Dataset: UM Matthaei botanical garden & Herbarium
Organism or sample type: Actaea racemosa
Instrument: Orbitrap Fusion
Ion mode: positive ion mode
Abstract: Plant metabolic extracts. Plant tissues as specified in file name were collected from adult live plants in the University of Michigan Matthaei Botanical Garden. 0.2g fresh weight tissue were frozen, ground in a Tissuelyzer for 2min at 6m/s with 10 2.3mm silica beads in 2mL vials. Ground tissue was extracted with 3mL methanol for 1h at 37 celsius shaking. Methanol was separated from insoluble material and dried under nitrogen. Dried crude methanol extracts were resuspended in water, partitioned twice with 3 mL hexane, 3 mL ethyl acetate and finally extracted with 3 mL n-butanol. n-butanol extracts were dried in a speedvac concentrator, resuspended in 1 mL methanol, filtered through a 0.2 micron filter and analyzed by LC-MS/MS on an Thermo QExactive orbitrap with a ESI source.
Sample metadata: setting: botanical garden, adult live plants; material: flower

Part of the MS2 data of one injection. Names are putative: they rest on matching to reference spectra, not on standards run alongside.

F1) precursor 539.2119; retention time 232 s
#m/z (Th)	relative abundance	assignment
137.0595	18	C8H9O2+
147.0434	11	C9H7O2+
151.0387	45	C8H7O3+
163.0750	7	C10H11O2+
175.0760	5	C11H11O2+
179.0700	63	C10H11O3+
189.0897	8
205.0855	5	C12H13O3+
235.0957	16	C13H15O4+
329.1393	4
341.1374	19	C20H21O5+ (C6H14O7 lost)
359.1483	100	C20H23O6+ (C6H12O6 lost)
377.1582	14	C20H25O7+ (C6H10O5 lost)
-> Likely formula C26H34O12 ([M+H]+, ion C26H35O12+). Likely class: Lignan glycosides. Confidence 0.99.

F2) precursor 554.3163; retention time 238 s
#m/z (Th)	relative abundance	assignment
85.0289	6	C4H5O2+
95.0860	5	C7H11+
99.0807	4
107.0856	3
121.1011	8
127.0389	3
145.0497	8	C6H9O4+
163.0597	3
177.1636	100	C13H21+
195.1740	23	C13H23O+
213.1845	42	C13H25O2+
-> Likely formula C25H44O12 ([M+NH4]+, ion C25H48NO12+). Confidence 0.99.

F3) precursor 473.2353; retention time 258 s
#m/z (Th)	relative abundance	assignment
163.0392	9	C9H7O3+
185.0413	7	C6H10NaO5+
201.0366	100
203.0531	5	C6H12NaO6+
311.1825	5	C15H28NaO5+ (C6H10O5 lost)
327.1403	21	C14H24NaO7+ (C7H14O3 lost)
334.3686	9
334.4097	10
345.1520	20	C14H26NaO8+ (C7H12O2 lost)
357.1526	5	C15H26NaO8+ (C6H12O2 lost)
432.0967	5
441.2072	12
455.2263	28	C21H36NaO9+ (H2O lost)
473.2388	88	precursor
-> Likely formula C21H38O10 ([M+Na]+, ion C21H38NaO10+). Confidence 0.94.

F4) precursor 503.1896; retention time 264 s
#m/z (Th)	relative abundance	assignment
85.0288	6	C4H5O2+
137.0595	100	C8H9O2+
161.0594	22	C10H9O2+
175.0751	40	C11H11O2+
187.0750	15	C12H11O2+
199.0751	10	C13H11O2+
247.0751	3
251.1060	12	C17H15O2+
263.1059	3
279.1010	24	C18H15O3+
291.1010	17	C19H15O3+
292.1088	5
311.1271	48	C19H19O4+ (C7H12O6 lost)
323.1272	25	C20H19O4+ (C6H12O6 lost)
-> Ion formula C26H31O10+; adduct and structure open. Confidence 1.00.

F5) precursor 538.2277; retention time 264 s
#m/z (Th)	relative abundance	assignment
137.0595	100	C8H9O2+
149.0596	5	C9H9O2+
161.0596	24	C10H9O2+
175.0752	39	C11H11O2+
187.0748	8	C12H11O2+
193.0856	10	C11H13O3+
205.0860	8	C12H13O3+
251.1067	5	C17H15O2+
279.1013	19	C18H15O3+
291.1020	8	C19H15O3+
311.1271	75	C19H19O4+
323.1270	27
329.1386	13	C19H21O5+
341.1373	26	C20H21O5+ (C6H15NO6 lost)
-> C26H32O11, [M+NH4]+: Dehydrodiconiferyl alcohol 4-O-beta-D-glucopyranoside or an isomer (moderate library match). COc1cc(C2Oc3c(OC)cc(C=CCO)cc3C2CO)ccc1OC1OC(CO)C(O)C(O)C1O. Compound class: Phenylpropanoids and polyketides / 2-arylbenzofuran flavonoids.

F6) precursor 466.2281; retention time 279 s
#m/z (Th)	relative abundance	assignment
85.0288	50	C4H5O2+
97.0285	9	C5H5O2+
103.0391	52	C4H7O3+
109.0286	12	C6H5O2+
125.0958	40	C8H13O+
127.0389	100	C6H7O3+
145.0493	83	C6H9O4+
163.0601	50	C6H11O5+
271.0800	12
289.0910	14	C12H17O8+ (C8H19NO3 lost)
304.0509	7
307.1026	14	C12H19O9+ (C8H17NO2 lost)
334.3738	16
334.4115	10
-> Likely formula C20H32O11 ([M+NH4]+, ion C20H36NO11+). Likely class: Saccharolipids. Confidence 0.98.

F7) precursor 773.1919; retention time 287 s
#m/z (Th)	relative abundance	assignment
60.9575	4
68.9558	4
137.0588	4
163.0394	5	C9H7O3+
177.0544	96	C10H9O3+
180.8733	5
207.8157	6
231.0641	29
291.0859	100	C15H15O6+
303.0491	45	C15H11O7+
309.0968	39	C15H17O7+
361.9358	5
495.5853	6
-> Likely formula C36H36O19 ([M+H]+, ion C36H37O19+). Likely class: Flavonoids. Confidence 0.99.
Chance of each structure for C36H36O19 [M+H]+: COc1cc(C=CC(=O)OC2C(OCC3OC(Oc4c(-c5ccc(O)c(O)c5)oc5cc(O)cc(O)c5c4=O)C(O)C(O)C3O)OCC(O)C2O)ccc1O: 0.16 | COc1cc(C=CC(=O)OCC2(O)COC(OC3C(Oc4c(-c5ccc(O)c(O)c5)oc5cc(O)cc(O)c5c4=O)OC(CO)C(O)C3O)C2O)ccc1O (in silico): 0.04 | not listed: 0.80

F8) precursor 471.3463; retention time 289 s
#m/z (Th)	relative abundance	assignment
95.0858	18	C7H11+
107.0856	8	C8H11+
109.1011	13	C8H13+
121.1011	16
123.1174	8	C9H15+
145.1006	9	C11H13+
201.1632	8	C15H21+
253.1951	19	C19H25+
271.2038	15
381.2772	13	C26H37O2+ (C4H10O2 lost)
417.3137	14	C30H41O+ (3 H2O lost)
435.3235	35
453.3362	100	C30H45O3+ (H2O lost)
471.3495	39	precursor
-> Ion formula C30H47O4+; adduct and structure open. Confidence 1.00.

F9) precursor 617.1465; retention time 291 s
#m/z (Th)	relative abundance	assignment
177.0544	39	C10H9O3+
189.0518	6	C9H10NaO3+
199.0363	25	C10H8NaO3+
217.0467	10	C10H10NaO4+
233.0418	4
261.0362	7	C11H10NaO6+
279.0470	100	C11H12NaO7+
455.0940	81	C21H20NaO10+ (C6H10O5 lost)
617.1445	2	precursor
-> Likely formula C27H30O15 ([M+Na]+, ion C27H30NaO15+). Confidence 0.97.

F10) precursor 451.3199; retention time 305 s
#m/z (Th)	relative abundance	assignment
95.0859	13	C7H11+
107.0856	7	C8H11+
109.1012	9	C8H13+
119.0857	5	C9H11+
121.1013	8
123.0805	9	C8H11O+
125.0963	5	C8H13O+
147.1168	6	C11H15+
149.1322	5	C11H17+
159.1170	5
237.1630	6	C18H21+
415.2986	10	C30H39O+ (2 H2O lost)
433.3094	43	C30H41O2+ (H2O lost)
451.3199	100	precursor
-> Ion formula C30H43O3+; adduct and structure open. Confidence 0.99.

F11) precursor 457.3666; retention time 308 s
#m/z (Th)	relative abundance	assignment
109.1013	24	C8H13+
143.1065	19	C8H15O2+
161.1322	18	C12H17+
173.1323	23	C13H17+
175.1477	21	C13H19+
187.1483	19
201.1637	20	C15H21+
295.2411	21	C22H31+ (C8H18O3 lost)
297.2570	100	C22H33+ (C8H16O3 lost)
313.2516	22	C22H33O+ (C8H16O2 lost)
315.2686	18	C22H35O+ (C8H14O2 lost)
421.3449	22	C30H45O+ (2 H2O lost)
439.3566	46	C30H47O2+ (H2O lost)
457.3666	60	precursor
-> Ion formula C30H49O3+; adduct and structure open. Confidence 1.00.

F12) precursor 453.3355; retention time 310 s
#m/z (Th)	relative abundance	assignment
95.0858	19	C7H11+
109.1013	9	C8H13+
121.1012	9
145.1009	9	C11H13+
149.0957	10	C10H13O+
159.1160	5
161.1324	5	C12H17+
187.1479	5
253.1948	19	C19H25+
271.2047	13	C19H27O+ (C11H18O2 lost)
291.1577	7
417.3146	11	C30H41O+ (2 H2O lost)
435.3252	29	C30H43O2+ (H2O lost)
453.3357	100	precursor
-> Ion formula C30H45O3+; adduct and structure open. Confidence 1.00.

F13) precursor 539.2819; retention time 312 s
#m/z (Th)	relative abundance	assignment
209.1145	5	C10H18NaO3+
359.2186	25	C20H32NaO4+ (C6H12O6 lost)
377.2290	100	C20H34NaO5+ (C6H10O5 lost)
539.2825	83	precursor
-> Likely formula C26H44O10 ([M+Na]+, ion C26H44NaO10+). Confidence 0.97.

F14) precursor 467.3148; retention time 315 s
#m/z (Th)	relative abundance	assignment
95.0860	16	C7H11+
109.1014	6	C8H13+
119.0855	6	C9H11+
125.0959	5	C8H13O+
147.1167	4	C11H15+
171.1163	6	C13H15+
201.1630	5	C15H21+
253.1944	5	C19H25+
317.2259	5	C24H29+ (C6H14O4 lost)
377.2462	15	C26H33O2+ (C4H10O2 lost)
395.2577	11	C26H35O3+ (C4H8O lost)
431.2933	17	C30H39O2+ (2 H2O lost)
449.3047	54	C30H41O3+ (H2O lost)
467.3147	100	precursor
-> Ion formula C30H43O4+; adduct and structure open. Confidence 1.00.

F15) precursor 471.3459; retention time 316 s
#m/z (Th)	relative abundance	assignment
95.0858	12	C7H11+
125.0960	9	C8H13O+
147.1167	8	C11H15+
175.1479	8	C13H19+
201.1637	13	C15H21+
215.1791	8	C16H23+
253.1945	11	C19H25+
271.2052	10	C19H27O+
355.2623	10	C24H35O2+ (C6H12O2 lost)
381.2779	29	C26H37O2+ (C4H10O2 lost)
399.2889	60	C26H39O3+ (C4H8O lost)
435.3246	28	C30H43O2+ (2 H2O lost)
453.3354	100	C30H45O3+ (H2O lost)
471.3460	80	precursor
-> Ion formula C30H47O4+; adduct and structure open. Confidence 1.00.

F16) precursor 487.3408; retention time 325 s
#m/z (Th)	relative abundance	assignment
95.0859	23	C7H11+
141.0910	20	C8H13O2+
239.1792	52	C18H23+
257.1894	67	C18H25O+
337.2527	20	C24H33O+ (C6H14O4 lost)
355.2629	35	C24H35O2+ (C6H12O3 lost)
379.2626	63
393.2779	33	C27H37O2+ (C3H10O3 lost)
397.2736	100	C26H37O3+ (C4H10O2 lost)
411.2883	40	C27H39O3+ (C3H8O2 lost)
433.3087	31	C30H41O2+ (3 H2O lost)
451.3197	63	C30H43O3+ (2 H2O lost)
469.3301	71	C30H45O4+ (H2O lost)
487.3409	95	precursor
-> Ion formula C30H47O5+; adduct and structure open. Confidence 1.00.

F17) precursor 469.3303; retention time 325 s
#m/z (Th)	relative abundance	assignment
95.0858	13	C7H11+
107.0857	10	C8H11+
109.1012	10	C8H13+
121.1011	11
133.1012	8	C10H13+
187.1478	9
201.1635	8	C15H21+
239.1797	14	C18H23+
293.2261	12	C22H29+ (C8H16O4 lost)
311.2361	20	C22H31O+ (C8H14O3 lost)
379.2630	16	C26H35O2+ (C4H10O2 lost)
433.3083	26	C30H41O2+ (2 H2O lost)
451.3199	56	C30H43O3+ (H2O lost)
469.3305	100	precursor
-> Ion formula C30H45O4+; adduct and structure open. Confidence 1.00.

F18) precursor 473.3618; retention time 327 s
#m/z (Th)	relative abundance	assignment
95.0860	13	C7H11+
121.1011	13
187.1486	10
215.1779	12
245.1896	15	C17H25O+
257.1883	14
347.2714	13
365.2819	40
383.2943	28	C26H39O2+ (C4H10O2 lost)
397.3088	12	C27H41O2+ (C3H8O2 lost)
419.3291	24	C30H43O+ (3 H2O lost)
437.3382	33
455.3515	100	C30H47O3+ (H2O lost)
473.3614	54	precursor
-> Ion formula C30H49O4+; adduct and structure open. Confidence 0.99.
Chance of each structure for C30H48O4 [M+H]+: Alisol B, CC(CC(O)C1OC1(C)C)C1=C2CC(O)C3C4(C)CCC(=O)C(C)(C)C4CCC3(C)C2(C)CC1: 0.20 | Melianol, CC1(C)OC1C1CC(C2CCC3(C)C4=CCC5C(C)(C)C(O)CCC5(C)C4CCC23C)C(O)O1: 0.14 | not listed: 0.66

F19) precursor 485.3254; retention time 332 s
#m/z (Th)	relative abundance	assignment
95.0859	27	C7H11+
109.1013	14	C8H13+
119.0856	16	C9H11+
121.1012	13
125.0959	17	C8H13O+
187.1480	17
201.1636	16	C15H21+
377.2469	23
395.2576	35	C26H35O3+ (C4H10O2 lost)
413.2744	13
431.2942	39	C30H39O2+ (3 H2O lost)
449.3046	93	C30H41O3+ (2 H2O lost)
467.3148	100	C30H43O4+ (H2O lost)
485.3254	96	precursor
-> Ion formula C30H45O5+; adduct and structure open. Confidence 1.00.

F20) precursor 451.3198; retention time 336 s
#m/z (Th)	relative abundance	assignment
95.0859	11	C7H11+
107.0856	7	C8H11+
109.1014	6	C8H13+
119.0854	6	C9H11+
121.1012	7
133.1012	5	C10H13+
145.1010	6	C11H13+
147.1165	6	C11H15+
159.1164	6
171.1169	5	C13H15+
235.1311	5
415.2988	8	C30H39O+ (2 H2O lost)
433.3095	41	C30H41O2+ (H2O lost)
451.3200	100	precursor
-> Ion formula C30H43O3+; adduct and structure open. Confidence 0.99.

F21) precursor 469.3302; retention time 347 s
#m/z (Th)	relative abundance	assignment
95.0857	12	C7H11+
109.1012	8	C8H13+
119.0855	9	C9H11+
123.0804	11	C8H11O+
125.0960	8	C8H13O+
147.1166	8	C11H15+
255.1740	9	C18H23O+
273.1853	9	C18H25O2+ (C12H20O2 lost)
379.2627	18	C26H35O2+ (C4H10O2 lost)
397.2739	9	C26H37O3+ (C4H8O lost)
415.2998	10	C30H39O+ (3 H2O lost)
433.3096	46	C30H41O2+ (2 H2O lost)
451.3202	81	C30H43O3+ (H2O lost)
469.3307	100	precursor
-> Ion formula C30H45O4+; adduct and structure open. Likely class: Steroids and steroid derivatives. May be an in-source fragment. Confidence 1.00.

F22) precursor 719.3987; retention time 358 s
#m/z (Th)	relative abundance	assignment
69.0341	13	C4H5O+
85.0288	33	C4H5O2+
95.0859	14	C7H11+
97.0287	13	C5H5O2+
127.0389	100	C6H7O3+
145.0493	49	C6H9O4+
231.0495	16	C9H11O7+
249.0601	29	C9H13O8+
253.1948	14	C19H25+
381.2776	14	C26H37O2+
399.2887	17	C26H39O3+
435.3254	23	C30H43O2+
453.3355	23	C30H45O3+
719.3984	40	precursor
-> Ion formula C39H59O12+; adduct and structure open. Confidence 0.91.

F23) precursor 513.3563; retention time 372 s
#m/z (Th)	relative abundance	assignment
107.0857	14	C8H11+
109.1012	17	C8H13+
125.0961	22	C8H13O+
149.0959	15	C10H13O+
177.1271	18	C12H17O+
239.1790	19	C18H23+
257.1894	28	C18H25O+
363.2674	14	C26H35O+ (C6H14O4 lost)
381.2781	36	C26H37O2+ (C6H12O3 lost)
399.2892	15	C26H39O3+ (C6H10O2 lost)
417.3143	20	C30H41O+ (C2H8O4 lost)
435.3249	100	C30H43O2+ (C2H6O3 lost)
453.3354	62	C30H45O3+ (C2H4O2 lost)
513.3577	23	precursor
-> Ion formula C32H49O5+; adduct and structure open. Confidence 0.99.

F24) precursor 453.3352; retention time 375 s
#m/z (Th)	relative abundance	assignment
95.0858	12	C7H11+
109.1014	5	C8H13+
121.1012	6
145.1009	7	C11H13+
149.0960	5	C10H13O+
159.1167	5
187.1477	6
201.1635	9	C15H21+
253.1945	15	C19H25+
271.2051	12	C19H27O+ (C11H18O2 lost)
381.2782	7	C26H37O2+ (C4H8O lost)
417.3144	9	C30H41O+ (2 H2O lost)
435.3249	28	C30H43O2+ (H2O lost)
453.3355	100	precursor
-> Ion formula C30H45O3+; adduct and structure open. Confidence 1.00. Co-elutes with F23, which gives this ion as a fragment: possibly formed in the source.

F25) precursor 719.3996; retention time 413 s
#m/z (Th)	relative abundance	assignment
85.0288	38	C4H5O2+
95.0858	20	C7H11+
97.0286	17	C5H5O2+
127.0389	100	C6H7O3+
145.0493	48	C6H9O4+
201.0390	22
231.0496	19	C9H11O7+
249.0600	35	C9H13O8+
253.1941	16	C19H25+
433.3088	17	C30H41O2+
435.3251	54	C30H43O2+
453.3344	42	C30H45O3+
701.3862	19
719.3984	38	precursor
-> Ion formula C39H59O12+; adduct and structure open. Confidence 0.91.

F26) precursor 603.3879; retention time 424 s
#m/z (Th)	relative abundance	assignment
73.0290	13	C3H5O2+
95.0858	27	C7H11+
121.1011	11
125.0960	12	C8H13O+
145.1010	11	C11H13+
253.1945	22	C19H25+
271.2054	11	C19H27O+
365.2833	12	C26H37O+
417.3144	14
435.3249	60	C30H43O2+ (C5H12O6 lost)
453.3355	100	C30H45O3+ (C5H10O5 lost)
471.3464	14	C30H47O4+ (C5H8O4 lost)
585.3781	32	C35H53O7+ (H2O lost)
603.3884	55	precursor
-> Ion formula C35H55O8+; adduct and structure open. Confidence 1.00.

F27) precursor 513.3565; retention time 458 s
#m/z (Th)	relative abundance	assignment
83.0496	28	C5H7O+
107.0858	18	C8H11+
109.1014	17	C8H13+
139.0753	22	C8H11O2+
177.1271	23	C12H17O+
241.1947	19	C18H25+
257.1894	14	C18H25O+
259.2052	19	C18H27O+
381.2782	22	C26H37O2+ (C6H12O3 lost)
417.3155	21	C30H41O+ (C2H8O4 lost)
435.3252	100	C30H43O2+ (C2H6O3 lost)
453.3359	97	C30H45O3+ (C2H4O2 lost)
495.3470	25	C32H47O4+ (H2O lost)
513.3608	52	precursor
-> Ion formula C32H49O5+; adduct and structure open. Confidence 0.99.

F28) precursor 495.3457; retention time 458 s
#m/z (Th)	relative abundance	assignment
81.0703	10	C6H9+
83.0497	12	C5H7O+
95.0858	14	C7H11+
107.0857	23	C8H11+
109.1014	18	C8H13+
159.1165	12
177.1273	15	C12H17O+
241.1947	11	C18H25+
381.2790	14	C26H37O2+ (C6H10O2 lost)
417.3146	31	C30H41O+ (C2H6O3 lost)
435.3250	100	C30H43O2+ (C2H4O2 lost)
436.3279	14
477.3369	10	C32H45O3+ (H2O lost)
495.3512	43	precursor
-> Ion formula C32H47O4+; adduct and structure open. Confidence 0.99. May be an in-source fragment of F27.

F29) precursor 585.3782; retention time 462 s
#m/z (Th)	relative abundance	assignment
73.0289	10	C3H5O2+
95.0858	7	C7H11+
147.1166	6	C11H15+
173.1322	7	C13H17+
175.1114	30	C12H15O+
189.1270	10	C13H17O+
201.1634	18	C15H21+
233.1532	11	C15H21O2+
377.2828	13	C27H37O+
395.2935	11	C27H39O2+ (C8H14O5 lost)
435.3249	10	C30H43O2+ (C5H10O5 lost)
453.3358	6	C30H45O3+ (C5H8O4 lost)
527.3359	21	C32H47O6+ (C3H6O lost)
585.3770	100	precursor
-> Ion formula C35H53O7+; adduct and structure open. Confidence 0.94.

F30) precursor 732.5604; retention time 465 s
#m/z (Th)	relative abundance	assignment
60.0451	33	C2H6NO+
184.0727	5
245.2258	5	C18H29+
262.2526	31	C18H32N+
263.2362	7	C18H31O+
272.2581	10	C16H34NO2+
280.2632	34	C18H34NO+
298.2736	17	C18H36NO2+
314.2690	4	C18H36NO3+
516.4767	5
534.4875	20	C34H64NO3+ (C6H14O7 lost)
552.4977	100	C34H66NO4+ (C6H12O6 lost)
570.5082	26	C34H68NO5+ (C6H10O5 lost)
673.3856	7
-> Likely formula C40H77NO10 ([M+H]+, ion C40H78NO10+). Likely class: Sphingolipids. Confidence 0.99.
